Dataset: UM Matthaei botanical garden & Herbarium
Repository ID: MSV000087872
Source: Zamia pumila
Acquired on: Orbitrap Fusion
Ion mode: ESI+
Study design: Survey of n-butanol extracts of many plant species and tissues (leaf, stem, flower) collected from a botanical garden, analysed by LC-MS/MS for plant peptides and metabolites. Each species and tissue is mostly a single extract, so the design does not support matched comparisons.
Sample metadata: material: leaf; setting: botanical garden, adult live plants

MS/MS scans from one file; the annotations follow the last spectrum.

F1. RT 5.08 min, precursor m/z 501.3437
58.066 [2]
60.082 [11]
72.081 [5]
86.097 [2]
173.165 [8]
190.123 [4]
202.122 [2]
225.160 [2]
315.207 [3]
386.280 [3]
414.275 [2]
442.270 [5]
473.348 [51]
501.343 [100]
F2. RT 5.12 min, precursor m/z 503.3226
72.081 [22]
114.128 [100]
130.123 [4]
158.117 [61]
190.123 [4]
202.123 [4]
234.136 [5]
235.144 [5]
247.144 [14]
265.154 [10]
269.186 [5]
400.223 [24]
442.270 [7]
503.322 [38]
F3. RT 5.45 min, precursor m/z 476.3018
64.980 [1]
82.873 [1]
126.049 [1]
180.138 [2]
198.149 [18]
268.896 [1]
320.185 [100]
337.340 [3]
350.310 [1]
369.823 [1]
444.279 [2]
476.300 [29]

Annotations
F1 (501.3437): Composition C28H45N4O4+; not identified further. Class: Carboxylic acids and derivatives.
Peak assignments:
m/z 60.082 C3H10N+
m/z 72.081 C4H10N+
m/z 173.165 C9H21N2O+
m/z 190.123 C12H16NO+
m/z 202.122 C13H16NO+
m/z 315.207 C19H27N2O2+ (C9H18N2O2 lost)
m/z 386.280 C23H36N3O2+ (C5H9NO2 lost)
m/z 414.275 C24H36N3O3+ (C4H9NO lost)
m/z 442.270 C25H36N3O4+ (C3H9N lost)
m/z 473.348 C27H45N4O3+ (CO lost)
m/z 501.343 C28H45N4O4+ (precursor)
F2 (503.3226): Ion C27H43N4O5+, likely [M+H]+ of C27H42N4O5; structure open. Class: Carboxylic acids and derivatives.
Peak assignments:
m/z 72.081 C4H10N+
m/z 114.128 C7H16N+
m/z 130.123 C7H16NO+
m/z 158.117 C8H16NO2+
m/z 190.123 C12H16NO+
m/z 235.144 C13H19N2O2+
m/z 247.144 C14H19N2O2+
m/z 265.154 C14H21N2O3+
m/z 269.186 C14H25N2O3+
m/z 400.223 C22H30N3O4+ (C5H13NO lost)
m/z 442.270 C25H36N3O4+ (C2H7NO lost)
m/z 503.322 C27H43N4O5+ (precursor)
F3 (476.3018): Composition C27H42NO6+; not identified further.
Peak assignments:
m/z 198.149 C11H20NO2+
m/z 320.185 C18H26NO4+ (C9H16O2 lost)
m/z 476.300 C27H42NO6+ (precursor)
